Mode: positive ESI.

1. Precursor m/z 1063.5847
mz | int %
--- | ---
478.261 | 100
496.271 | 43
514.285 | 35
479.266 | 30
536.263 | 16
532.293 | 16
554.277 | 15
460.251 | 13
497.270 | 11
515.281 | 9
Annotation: Composition C52H91N2O16S2+; not identified further. Class: Steroids and steroid derivatives. This ion alone may not settle the call. Retention 241 s.

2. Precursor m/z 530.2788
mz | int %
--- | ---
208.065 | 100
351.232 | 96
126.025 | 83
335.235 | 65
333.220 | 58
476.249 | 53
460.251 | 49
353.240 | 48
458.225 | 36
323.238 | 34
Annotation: Composition C26H44NO8S+; not identified further. Class: Steroids and steroid derivatives. Retention 225 s.
Candidates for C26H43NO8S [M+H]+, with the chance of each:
  CC(C=CC(=O)NCCS(=O)(=O)O)C1CCC2C3C(O)C(O)C4CC(O)CCC4(C)C3CC(O)C12C (0.12)
  CC(CCC(=O)NCCS(=O)(=O)O)C1CCC2C3C(OO)C=C4CC(O)CCC4(C)C3CC(O)C12C (in silico) (0.03)
  something else (0.85)
Assigned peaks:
  208.065 = C7H14NO4S+
  333.220 = C24H29O+
  335.235 = C24H31O+
  476.249 = C26H38NO5S+ loss of 3 H2O

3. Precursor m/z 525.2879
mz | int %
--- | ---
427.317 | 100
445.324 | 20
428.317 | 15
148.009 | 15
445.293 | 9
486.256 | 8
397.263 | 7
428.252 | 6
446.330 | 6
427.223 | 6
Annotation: Ion C26H46NaO7S+, likely [M+Na]+ of C26H46O7S; structure open. Retention 303 s.
Assigned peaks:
  397.263 = C19H41O6S+
  427.317 = C26H44NaO3+ loss of H2O4S
  445.324 = C26H46NaO4+ loss of SO3

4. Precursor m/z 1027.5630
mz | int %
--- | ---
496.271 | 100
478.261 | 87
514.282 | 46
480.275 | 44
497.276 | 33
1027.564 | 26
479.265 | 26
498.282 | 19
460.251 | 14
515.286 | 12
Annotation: Composition C52H87N2O14S2+; not identified further. Retention 247 s.

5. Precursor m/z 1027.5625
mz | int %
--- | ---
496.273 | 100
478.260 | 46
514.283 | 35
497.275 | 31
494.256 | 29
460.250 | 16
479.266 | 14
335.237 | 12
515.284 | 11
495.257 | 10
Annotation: Composition C52H87N2O14S2+; not identified further. Class: Steroids and steroid derivatives. Retention 238 s.

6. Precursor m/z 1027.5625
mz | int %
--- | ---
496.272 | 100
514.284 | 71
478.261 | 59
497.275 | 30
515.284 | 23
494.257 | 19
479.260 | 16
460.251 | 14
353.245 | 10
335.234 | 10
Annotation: Composition C52H87N2O14S2+; not identified further. Class: Steroids and steroid derivatives. Retention 241 s.

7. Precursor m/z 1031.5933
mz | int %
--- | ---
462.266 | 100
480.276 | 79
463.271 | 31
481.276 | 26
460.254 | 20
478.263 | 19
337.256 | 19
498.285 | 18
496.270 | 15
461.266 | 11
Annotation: Composition C52H91N2O14S2+; not identified further. Class: Steroids and steroid derivatives. Retention 230 s.
Candidates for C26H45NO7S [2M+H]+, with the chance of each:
  Taurocholic acid, CC(CCC(=O)NCCS(=O)(=O)O)C1CCC2C3C(O)CC4CC(O)CCC4(C)C3CC(O)C12C (0.30)
  CC1CC(O)CC2CC(O)C3C(CC(O)C4(C)C(C(C)CCC(=O)NCCS(=O)(=O)O)CCC34)C12 (0.03)
  something else (0.67)

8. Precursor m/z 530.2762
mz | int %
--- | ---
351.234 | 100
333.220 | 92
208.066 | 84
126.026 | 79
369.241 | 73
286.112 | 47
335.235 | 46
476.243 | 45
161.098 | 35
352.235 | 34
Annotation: Ion C26H44NO8S+, likely [M+H]+ of C26H43NO8S; structure open. Class: Steroids and steroid derivatives. Retention 211 s.
Candidates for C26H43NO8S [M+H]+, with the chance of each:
  CC(C=CC(=O)NCCS(=O)(=O)O)C1CCC2C3C(O)C(O)C4CC(O)CCC4(C)C3CC(O)C12C (0.10)
  something else (0.90)
Assigned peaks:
  286.112 = C13H20NO4S+
  333.220 = C24H29O+
  335.235 = C24H31O+
  369.241 = C24H33O3+

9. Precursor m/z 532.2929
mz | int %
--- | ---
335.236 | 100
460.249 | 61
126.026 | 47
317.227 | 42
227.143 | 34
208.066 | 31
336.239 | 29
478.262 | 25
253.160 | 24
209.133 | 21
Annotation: Ion C26H46NO8S+, likely [M+H]+ of C26H45NO8S; structure open. Class: Steroids and steroid derivatives. Retention 212 s.
Candidates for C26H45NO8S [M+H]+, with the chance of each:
  CC(CCC(=O)NCCS(=O)(=O)O)C1CCC2(O)C3C(O)CC4CC(O)CC(O)C4(C)C3CCC12C (0.04)
  CC(CCC(=O)NCCS(=O)(=O)O)C1CCC2C3C(O)C(O)C4CC(O)CCC4(C)C3CC(O)C12C (in silico) (0.03)
  CC(CCC(=O)NCCS(=O)(=O)O)C1CCC2C3C(O)CC4CC(O)CC(O)C4(C)C3CC(O)C12C (in silico) (0.03)
  something else (0.90)
Assigned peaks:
  209.133 = C16H17+
  227.143 = C16H19O+
  335.236 = C24H31O+
  460.249 = C26H38NO4S+ loss of H8O4
  478.262 = C26H40NO5S+ loss of 3 H2O

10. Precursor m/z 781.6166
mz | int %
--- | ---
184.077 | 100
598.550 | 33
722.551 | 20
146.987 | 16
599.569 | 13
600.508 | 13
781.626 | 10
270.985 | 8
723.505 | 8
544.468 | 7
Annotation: Composition C43H87N2NaO6P+; not identified further. Class: Sphingolipids. Retention 481 s.
Assigned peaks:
  184.077 = C12H10NO+
  544.468 = C33H63NNaO3+
  722.551 = C40H78NNaO6P+ loss of C3H9N
  781.626 = precursor

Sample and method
Source given for the study: animalia
Mass spectrometer: maXis
Preparation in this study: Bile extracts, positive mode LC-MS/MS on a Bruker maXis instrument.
Material: bile
Method: positive mode LC-MS/MS, maXis
Project: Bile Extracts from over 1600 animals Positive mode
